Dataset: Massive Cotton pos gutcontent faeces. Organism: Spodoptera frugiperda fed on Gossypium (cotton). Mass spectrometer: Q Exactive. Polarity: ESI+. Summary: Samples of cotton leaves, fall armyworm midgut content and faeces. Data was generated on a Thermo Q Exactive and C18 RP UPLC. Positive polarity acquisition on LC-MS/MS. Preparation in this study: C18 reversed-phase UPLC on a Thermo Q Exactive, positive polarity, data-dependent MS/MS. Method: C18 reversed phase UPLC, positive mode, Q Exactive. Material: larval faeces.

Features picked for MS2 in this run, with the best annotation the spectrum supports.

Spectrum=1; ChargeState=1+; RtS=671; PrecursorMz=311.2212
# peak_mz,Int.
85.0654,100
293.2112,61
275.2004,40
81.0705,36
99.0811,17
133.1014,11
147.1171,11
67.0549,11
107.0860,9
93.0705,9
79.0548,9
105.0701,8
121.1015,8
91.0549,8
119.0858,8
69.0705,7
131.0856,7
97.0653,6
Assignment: Composition C18H31O4+; not identified further.
Peak assignments: 67.0549 = C5H7+; 69.0705 = C5H9+; 79.0548 = C6H7+; 81.0705 = C6H9+; 85.0654 = C5H9O+; 91.0549 = C7H7+; 93.0705 = C7H9+; 97.0653 = C6H9O+; 99.0811 = C6H11O+; 105.0701 = C8H9+; 107.0860 = C8H11+; 119.0858 = C9H11+ (loss of C9H20O4); 121.1015 = C9H13+ (loss of C9H18O4); 131.0856 = C10H11+ (loss of C8H20O4); 133.1014 = C10H13+ (loss of C8H18O4); 147.1171 = C11H15+ (loss of C7H16O4); 275.2004 = C18H27O2+ (loss of 2 H2O); 293.2112 = C18H29O3+ (loss of H2O)

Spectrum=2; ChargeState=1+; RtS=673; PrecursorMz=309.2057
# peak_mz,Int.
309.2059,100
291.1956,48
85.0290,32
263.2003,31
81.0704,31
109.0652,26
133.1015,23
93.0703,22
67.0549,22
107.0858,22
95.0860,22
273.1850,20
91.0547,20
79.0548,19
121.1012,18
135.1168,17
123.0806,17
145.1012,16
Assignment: Composition C18H29O4+; not identified further.
Peak assignments: 67.0549 = C5H7+; 79.0548 = C6H7+; 81.0704 = C6H9+; 85.0290 = C4H5O2+; 91.0547 = C7H7+; 93.0703 = C7H9+; 95.0860 = C7H11+; 107.0858 = C8H11+; 109.0652 = C7H9O+; 121.1012 = C9H13+ (loss of C9H16O4); 123.0806 = C8H11O+ (loss of C10H18O3); 133.1015 = C10H13+ (loss of C8H16O4); 135.1168 = C10H15+ (loss of C8H14O4); 145.1012 = C11H13+ (loss of C7H16O4); 263.2003 = C17H27O2+ (loss of CH2O2); 273.1850 = C18H25O2+ (loss of 2 H2O); 291.1956 = C18H27O3+ (loss of H2O); 309.2059 = precursor

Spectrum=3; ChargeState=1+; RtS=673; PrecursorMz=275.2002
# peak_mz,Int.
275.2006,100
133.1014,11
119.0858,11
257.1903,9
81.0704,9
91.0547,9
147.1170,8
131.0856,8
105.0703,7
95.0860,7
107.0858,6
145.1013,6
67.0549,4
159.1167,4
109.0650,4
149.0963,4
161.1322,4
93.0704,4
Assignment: Composition C18H27O2+; not identified further. Likely class: Fatty Acyls.
Peak assignments: 67.0549 = C5H7+; 81.0704 = C6H9+ (loss of C12H18O2); 91.0547 = C7H7+ (loss of C11H20O2); 93.0704 = C7H9+ (loss of C11H18O2); 95.0860 = C7H11+ (loss of C11H16O2); 105.0703 = C8H9+ (loss of C10H18O2); 107.0858 = C8H11+ (loss of C10H16O2); 109.0650 = C7H9O+ (loss of C11H18O); 119.0858 = C9H11+ (loss of C9H16O2); 131.0856 = C10H11+ (loss of C8H16O2); 133.1014 = C10H13+ (loss of C8H14O2); 145.1013 = C11H13+ (loss of C7H14O2); 147.1170 = C11H15+ (loss of C7H12O2); 149.0963 = C10H13O+ (loss of C8H14O); 159.1167 = C12H15+ (loss of C6H12O2); 161.1322 = C12H17+ (loss of C6H10O2); 257.1903 = C18H25O+ (loss of H2O); 275.2006 = precursor

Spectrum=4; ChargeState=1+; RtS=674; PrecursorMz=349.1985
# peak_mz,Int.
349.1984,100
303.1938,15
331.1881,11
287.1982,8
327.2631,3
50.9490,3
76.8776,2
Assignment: C18H30NaO5+; most likely C18H30O5 as [M+Na]+. No structure assigned.
Peak assignments: 287.1982 = C17H28NaO2+ (loss of CH2O3); 303.1938 = C17H28NaO3+ (loss of CH2O2); 331.1881 = C18H28NaO4+ (loss of H2O); 349.1984 = precursor

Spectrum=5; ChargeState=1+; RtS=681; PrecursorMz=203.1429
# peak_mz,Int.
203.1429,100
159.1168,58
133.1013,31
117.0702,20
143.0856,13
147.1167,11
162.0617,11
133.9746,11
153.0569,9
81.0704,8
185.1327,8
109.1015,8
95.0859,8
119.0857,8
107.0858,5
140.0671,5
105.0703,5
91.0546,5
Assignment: Composition C14H19O+; not identified further.
Peak assignments: 81.0704 = C6H9+ (loss of C8H10O); 91.0546 = C7H7+ (loss of C7H12O); 95.0859 = C7H11+ (loss of C7H8O); 105.0703 = C8H9+ (loss of C6H10O); 107.0858 = C8H11+ (loss of C6H8O); 109.1015 = C8H13+ (loss of C6H6O); 117.0702 = C9H9+ (loss of C5H10O); 119.0857 = C9H11+ (loss of C5H8O); 133.1013 = C10H13+ (loss of C4H6O); 143.0856 = C11H11+ (loss of C3H8O); 147.1167 = C11H15+ (loss of C3H4O); 159.1168 = C12H15+ (loss of C2H4O); 185.1327 = C14H17+ (loss of H2O); 203.1429 = precursor

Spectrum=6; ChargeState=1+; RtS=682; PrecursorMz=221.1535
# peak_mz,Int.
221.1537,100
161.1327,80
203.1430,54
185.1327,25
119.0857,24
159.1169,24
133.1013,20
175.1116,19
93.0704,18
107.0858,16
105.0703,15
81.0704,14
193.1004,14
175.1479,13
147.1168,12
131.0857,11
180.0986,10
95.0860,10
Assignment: C14H21O2+; most likely C14H20O2 as [M+H]+. No structure assigned.
Peak assignments: 81.0704 = C6H9+ (loss of C8H12O2); 93.0704 = C7H9+ (loss of C7H12O2); 95.0860 = C7H11+ (loss of C7H10O2); 105.0703 = C8H9+ (loss of C6H12O2); 107.0858 = C8H11+ (loss of C6H10O2); 119.0857 = C9H11+ (loss of C5H10O2); 131.0857 = C10H11+ (loss of C4H10O2); 133.1013 = C10H13+ (loss of C4H8O2); 147.1168 = C11H15+ (loss of C3H6O2); 159.1169 = C12H15+ (loss of C2H6O2); 161.1327 = C12H17+ (loss of C2H4O2); 175.1116 = C12H15O+ (loss of C2H6O); 175.1479 = C13H19+ (loss of CH2O2); 185.1327 = C14H17+ (loss of 2 H2O); 203.1430 = C14H19O+ (loss of H2O); 221.1537 = precursor

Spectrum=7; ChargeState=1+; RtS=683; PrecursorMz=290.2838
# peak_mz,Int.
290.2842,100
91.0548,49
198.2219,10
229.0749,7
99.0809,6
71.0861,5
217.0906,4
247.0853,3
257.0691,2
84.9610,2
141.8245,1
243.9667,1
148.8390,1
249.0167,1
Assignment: Composition C20H36N+; not identified further. Likely class: Benzene and substituted derivatives.
Peak assignments: 71.0861 = C5H11+; 91.0548 = C7H7+ (loss of C13H29N); 198.2219 = C13H28N+ (loss of C7H8); 290.2842 = precursor

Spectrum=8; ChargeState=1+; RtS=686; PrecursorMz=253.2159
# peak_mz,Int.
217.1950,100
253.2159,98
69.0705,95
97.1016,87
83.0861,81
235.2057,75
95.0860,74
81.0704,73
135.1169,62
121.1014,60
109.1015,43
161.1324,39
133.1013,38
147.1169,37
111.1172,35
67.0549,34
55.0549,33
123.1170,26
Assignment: Composition C16H29O2+; not identified further.
Peak assignments: 55.0549 = C4H7+ (loss of C12H22O2); 67.0549 = C5H7+ (loss of C11H22O2); 69.0705 = C5H9+ (loss of C11H20O2); 81.0704 = C6H9+ (loss of C10H20O2); 83.0861 = C6H11+ (loss of C10H18O2); 95.0860 = C7H11+ (loss of C9H18O2); 97.1016 = C7H13+ (loss of C9H16O2); 109.1015 = C8H13+ (loss of C8H16O2); 111.1172 = C8H15+ (loss of C8H14O2); 121.1014 = C9H13+ (loss of C7H16O2); 123.1170 = C9H15+ (loss of C7H14O2); 133.1013 = C10H13+ (loss of C6H16O2); 135.1169 = C10H15+ (loss of C6H14O2); 217.1950 = C16H25+ (loss of 2 H2O); 235.2057 = C16H27O+ (loss of H2O); 253.2159 = precursor

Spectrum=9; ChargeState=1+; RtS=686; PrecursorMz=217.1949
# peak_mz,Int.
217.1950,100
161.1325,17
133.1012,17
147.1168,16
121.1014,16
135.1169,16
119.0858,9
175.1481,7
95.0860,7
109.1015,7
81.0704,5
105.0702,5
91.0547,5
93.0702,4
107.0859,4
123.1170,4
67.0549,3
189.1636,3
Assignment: Composition C16H25+; not identified further. Possibly an in-source product of 8.
Peak assignments: 67.0549 = C5H7+ (loss of C11H18); 81.0704 = C6H9+ (loss of C10H16); 91.0547 = C7H7+ (loss of C9H18); 93.0702 = C7H9+ (loss of C9H16); 95.0860 = C7H11+ (loss of C9H14); 105.0702 = C8H9+ (loss of C8H16); 107.0859 = C8H11+ (loss of C8H14); 109.1015 = C8H13+ (loss of C8H12); 119.0858 = C9H11+ (loss of C7H14); 121.1014 = C9H13+ (loss of C7H12); 123.1170 = C9H15+ (loss of C7H10); 133.1012 = C10H13+ (loss of C6H12); 135.1169 = C10H15+ (loss of C6H10); 147.1168 = C11H15+ (loss of C5H10); 161.1325 = C12H17+ (loss of C4H8); 175.1481 = C13H19+ (loss of C3H6); 189.1636 = C14H21+ (loss of C2H4); 217.1950 = precursor

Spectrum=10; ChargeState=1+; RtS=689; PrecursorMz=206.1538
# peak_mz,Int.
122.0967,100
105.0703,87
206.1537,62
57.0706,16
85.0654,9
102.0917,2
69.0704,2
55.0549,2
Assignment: C13H20NO+; most likely C13H19NO as [M+H]+. No structure assigned.
Candidates for C13H19NO [M+H]+, with the chance of each: 0.19 N-(2-phenylethyl)pentanamide, CCCCC(=O)NCCc1ccccc1; 0.19 3-methyl-n-(2-phenylethyl)butanamide, CC(C)CC(=O)NCCc1ccccc1; 0.03 2-Methylbutyric acid 2-phenylethylamide, CCC(C)C(=O)NCCc1ccccc1; 0.59 none of these
Peak assignments: 57.0706 = C4H9+ (loss of C9H11NO); 85.0654 = C5H9O+ (loss of C8H11N); 105.0703 = C8H9+ (loss of C5H11NO); 122.0967 = C8H12N+ (loss of C5H8O); 206.1537 = precursor

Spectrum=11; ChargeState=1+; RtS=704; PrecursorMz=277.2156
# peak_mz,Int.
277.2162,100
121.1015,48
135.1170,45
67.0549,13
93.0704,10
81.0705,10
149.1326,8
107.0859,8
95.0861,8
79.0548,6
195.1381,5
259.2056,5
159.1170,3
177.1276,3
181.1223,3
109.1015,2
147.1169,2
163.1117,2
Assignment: Composition C18H29O2+; not identified further.
Peak assignments: 67.0549 = C5H7+; 79.0548 = C6H7+ (loss of C12H22O2); 81.0705 = C6H9+ (loss of C12H20O2); 93.0704 = C7H9+ (loss of C11H20O2); 95.0861 = C7H11+ (loss of C11H18O2); 107.0859 = C8H11+ (loss of C10H18O2); 109.1015 = C8H13+ (loss of C10H16O2); 121.1015 = C9H13+ (loss of C9H16O2); 135.1170 = C10H15+ (loss of C8H14O2); 147.1169 = C11H15+ (loss of C7H14O2); 149.1326 = C11H17+ (loss of C7H12O2); 159.1170 = C12H15+ (loss of C6H14O2); 163.1117 = C11H15O+ (loss of C7H14O); 177.1276 = C12H17O+ (loss of C6H12O); 181.1223 = C11H17O2+ (loss of C7H12); 195.1381 = C12H19O2+ (loss of C6H10); 259.2056 = C18H27O+ (loss of H2O); 277.2162 = precursor

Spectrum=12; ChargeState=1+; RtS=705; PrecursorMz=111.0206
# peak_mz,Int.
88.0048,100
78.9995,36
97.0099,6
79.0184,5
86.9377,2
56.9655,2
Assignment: Not annotated.
